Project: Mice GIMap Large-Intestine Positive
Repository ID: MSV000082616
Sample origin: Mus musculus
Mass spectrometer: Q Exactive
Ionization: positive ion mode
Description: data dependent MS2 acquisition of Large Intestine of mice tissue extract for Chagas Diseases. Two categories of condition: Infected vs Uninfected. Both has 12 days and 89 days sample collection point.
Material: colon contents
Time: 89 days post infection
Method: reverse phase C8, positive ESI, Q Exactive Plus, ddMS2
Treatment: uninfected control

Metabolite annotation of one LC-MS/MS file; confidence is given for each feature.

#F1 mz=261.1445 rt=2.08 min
56.0497:29[C3H6N+] 69.0700:22 84.0444:670[C4H6NO+] 86.0600:35[C4H8NO+] 86.0964:999[C5H12N+] 107.0491:57 120.0806:23 130.0499:117[C5H8NO3+] 132.1019:611[C6H14NO2+] 142.0498:48[C6H8NO3+] 152.1069:21[C9H14NO+] 169.0858:23[C9H13O3+] 170.0598:29 188.0707:35 198.1124:114[C10H16NO3+] 244.1178:125[C11H18NO5+] 261.1449:275[C11H21N2O5+ (precursor)]
Annotation: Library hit: gamma-Glutamylleucine; C11H20N2O5; [M+H]+; CC(C)CC(NC(=O)CCC(N)C(=O)O)C(=O)O. Stereochemistry is not determined. Belongs to Carboxylic acids and derivatives.

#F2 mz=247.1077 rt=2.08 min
56.0498:86[C3H6N+] 67.0543:94[C5H7+] 69.0699:84[C5H9+] 70.0652:248[C4H8N+] 72.0807:170[C4H10N+] 79.0543:86[C6H7+] 81.0699:129[C6H9+] 84.0807:107[C5H10N+] 86.0964:285 93.0697:147[C7H9+] 107.0856:96[C8H11+] 116.0705:107[C5H10NO2+] 129.0700:195[C10H9+] 130.0654:174[C9H8N+] 135.1170:111[C10H15+] 144.0807:115[C10H10N+] 146.0597:145[C9H8NO+] 156.0809:999[C11H10N+] 158.0599:196[C10H8NO+] 160.0757:103[C10H10NO+] 170.0601:125[C11H8NO+] 174.0912:164[C11H12NO+] 184.0762:122[C12H10NO+] 188.0713:127[C11H10NO2+] 201.1022:212[C12H13N2O+] 229.0969:154[C13H13N2O2+] 230.0815:293[C13H12NO3+] 247.1076:421[C13H15N2O3+ (precursor)]
Annotation: The ion is C13H15N2O3+. Confidence 0.99.

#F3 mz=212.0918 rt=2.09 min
55.0545:31 69.0696:38[C5H9+] 70.0653:137[C4H8N+] 79.0543:82[C6H7+] 84.0805:43[C5H10N+] 86.0965:83 91.0539:60[C7H7+] 93.0700:128[C7H9+] 103.0544:100[C8H7+] 106.0648:46[C7H8N+] 108.0446:67[C6H6NO+] 110.0598:43[C6H8NO+] 110.0710:49 116.9657:39 118.0652:62[C8H8N+] 120.0807:90[C8H10N+] 125.0710:63 130.0648:47[C9H8N+] 142.9820:81 143.1172:32 148.0750:39[C9H10NO+] 166.0497:139[C8H8NO3+] 166.0858:162[C9H12NO2+] 184.0969:932[C9H14NO3+] 194.0452:83 194.0801:39 195.0765:82 212.0911:999[C10H14NO4+ (precursor)]
Annotation: C10H14NO4+; most likely C10H13NO4 as [M+H]+. No structure assigned. Confidence 0.82.
Candidates for C10H13NO4 [M+H]+, with the chance of each: 5-(3,4-dihydroxybutyl)pyridine-2-carboxylic acid, O=C(O)c1ccc(CCC(O)CO)cn1 0.36; not listed 0.64

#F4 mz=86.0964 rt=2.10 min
53.0026:27 56.0498:10[C3H6N+] 56.9651:48 57.0576:30 58.0655:40[C3H8N+] 67.0544:6 68.0495:17 69.0336:77 69.0700:177[C5H9+] 71.0730:17 75.0098:6 84.0151:11 86.0964:999[C5H12N+ (precursor)]
Annotation: The ion is C5H12N+. May be an in-source fragment. Confidence 1.00.

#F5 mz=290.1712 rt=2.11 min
56.0498:188[C3H6N+] 70.0653:133[C4H8N+] 72.0807:28 74.0601:999[C3H8NO+] 84.0444:171[C4H6NO+] 84.0809:64[C5H10N+] 86.0599:50[C4H8NO+] 86.0965:749[C5H12N+] 87.0553:23 107.0490:69[C7H7O+] 110.0712:52[C5H8N3+] 113.0707:62[C5H9N2O+] 120.0809:23 130.0653:27 131.0815:270[C5H11N2O2+] 132.1020:453[C6H14NO2+] 143.1180:266[C7H15N2O+] 159.0765:504[C6H11N2O3+] 171.1129:25 189.1235:377[C8H17N2O3+] 205.9991:30 245.1485:21 272.1042:28 290.1727:64[C12H24N3O5+ (precursor)]
Annotation: C12H24N3O5+; most likely C12H23N3O5 as [M+H]+. No structure assigned. Likely class: Carboxylic acids and derivatives. Confidence 0.99.
Candidates for C12H23N3O5 [M+H]+, with the chance of each: Thr-Gly-Leu, CC(C)CC(NC(=O)CNC(=O)C(N)C(C)O)C(=O)O 0.29; Thr-Gly-Ile, CCC(C)C(NC(=O)CNC(=O)C(N)C(C)O)C(=O)O 0.13; not listed 0.58

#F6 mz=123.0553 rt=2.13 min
53.0390:10[C4H5+] 67.0544:9 78.0339:10[C5H4N+] 79.0543:8 80.0495:214[C5H6N+] 81.0700:8 95.0491:112 96.0444:65[C5H6NO+] 106.0288:17[C6H4NO+] 123.0552:999[C6H7N2O+ (precursor)]
Annotation: Level 3: C6H6N2O | [M+H]+ | Nicotinamide or isomer | NC(=O)c1cccnc1 Ambiguous: Isonicotinamide (NC(=O)c1ccncc1) fits too. Compound class: Organoheterocyclic compounds > Pyridines and derivatives.

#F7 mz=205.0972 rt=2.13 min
115.0540:22[C9H7+] 117.0699:24[C9H9+] 118.0651:310[C8H8N+] 130.0651:31[C9H8N+ indolylmethyl (quinolinium)] 132.0807:96[C9H10N+] 142.0652:36[C10H8N+] 143.0730:41 144.0807:171[C10H10N+] 146.0600:847[C9H8NO+] 159.0916:92[C10H11N2+ tryptophan immonium] 170.0599:74[C11H8NO+] 188.0706:999[C11H10NO2+] 194.9434:39 205.0976:30[C11H13N2O2+ (precursor)]
Annotation: Level 2: Tryptophan | C11H12N2O2 | [M+H]+ | NC(Cc1c[nH]c2ccccc12)C(=O)O Isomers are not excluded. (Organoheterocyclic compounds / Indoles and derivatives)

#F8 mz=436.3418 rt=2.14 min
57.0700:149[C4H9+] 70.0652:56 71.0855:148[C5H11+] 72.0808:41 86.0968:29 110.0711:22 127.8880:24 149.0234:999[C8H5O3+] 167.0338:172[C8H7O4+] 191.7857:26 228.0165:29 385.2052:25 385.7548:28
Annotation: C26H46NO4+; most likely C26H42O4 as [M+NH4]+. No structure assigned. Likely class: Benzene and substituted derivatives. Confidence 0.98.

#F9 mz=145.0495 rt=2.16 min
53.0390:83[C4H5+] 55.0183:54[C3H3O+] 57.0339:62[C3H5O+] 69.0336:26 71.0492:345[C4H7O+] 80.9450:22 81.0336:96[C5H5O+] 83.0127:27 84.9597:48 85.0285:70[C4H5O2+] 99.0441:999[C5H7O2+] 116.9661:119 121.9662:25 122.0192:36 127.0390:221[C6H7O3+] 145.0497:169[C6H9O4+ (precursor)]
Annotation: The ion is C6H9O4+. Confidence 1.00.

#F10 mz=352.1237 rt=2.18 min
60.0446:202[C2H6NO+] 68.0496:106[C4H6N+] 70.0652:87 81.0335:99[C5H5O+] 84.0444:223[C4H6NO+] 95.0490:118[C6H7O+] 96.0443:112[C5H6NO+] 103.0387:92[C4H7O3+] 112.0392:129[C5H6NO2+] 120.0807:365 121.0284:657[C7H5O2+] 123.0440:143[C7H7O2+] 130.0499:93[C5H8NO3+] 136.0396:82[C7H6NO2+] 150.0553:134[C8H8NO2+] 151.0389:221[C8H7O3+] 154.0493:88[C7H8NO3+] 162.0549:228[C9H8NO2+] 166.0861:146 167.0337:279[C8H7O4+] 178.0497:107[C9H8NO3+] 179.0341:246[C9H7O4+] 196.0609:138 197.0447:229 214.0708:126[C9H12NO5+] 232.0819:94[C9H14NO6+] 274.0920:999[C11H16NO7+] 334.1138:229[C13H20NO9+]
Annotation: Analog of Aceneuramic acid (CC(=O)NC(C(O)CC(=O)C(=O)O)C(O)C(O)C(O)CO); mass difference +42.0106, +C2H2O. 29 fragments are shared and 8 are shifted. Ion C13H22NO10+, neutral C13H21NO10. Likely change: an acetyl group added. The formula is firmer than the structure.

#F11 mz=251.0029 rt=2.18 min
59.0494:33 67.0544:51 69.0699:35 70.0652:95 72.0808:42 79.0542:37 80.9452:80 81.0700:41 86.0964:140 91.0542:174 95.0855:34 98.9558:38 107.0492:999 116.9661:147 121.0284:37 138.0528:55 165.0035:44[C4H5O7+] 189.0026:457[C6H5O7+] 192.9976:75[C5H5O8+] 194.9437:51 202.9820:76 204.9976:248[C6H5O8+] 207.0132:556[C6H7O8+] 220.9592:35 220.9926:80[C6H5O9+] 232.9601:35 232.9921:62[C7H5O9+] 251.0030:226[C7H7O10+ (precursor)]
Annotation: Ion C7H7O10+; neutral C7H6O10, RDBE 5; structure open.

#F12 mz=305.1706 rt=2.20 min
56.0497:30 58.0654:33 70.0653:54[C4H8N+] 72.0808:52[C4H10N+] 74.0601:29 82.0652:115[C5H8N+] 84.0444:24 84.0808:76[C5H10N+] 86.0964:101[C5H12N+] 100.0758:999[C5H10NO+] 107.0491:30 113.0598:82[C6H9O2+] 114.0631:54 116.0706:71[C5H10NO2+] 128.0704:29 130.0866:26 132.1021:65[C6H14NO2+] 146.0813:430[C6H12NO3+] 158.1177:26 241.1557:25 259.1655:204[C12H23N2O4+] 287.1602:90[C13H23N2O5+] 305.1718:298[C13H25N2O6+ (precursor)]
Annotation: C13H25N2O6+; most likely C13H24N2O6 as [M+H]+. No structure assigned. Likely class: Carboxylic acids and derivatives. Confidence 0.99.
Candidates for C13H24N2O6 [M+H]+, with the chance of each: CCC(C)C(NC(=O)C(NC(C)C(=O)O)C(C)O)C(=O)O (in silico) 0.05; CCC(C)C(NC(=O)C(C)NC(C(=O)O)C(C)O)C(=O)O (in silico) 0.05; not listed 0.90
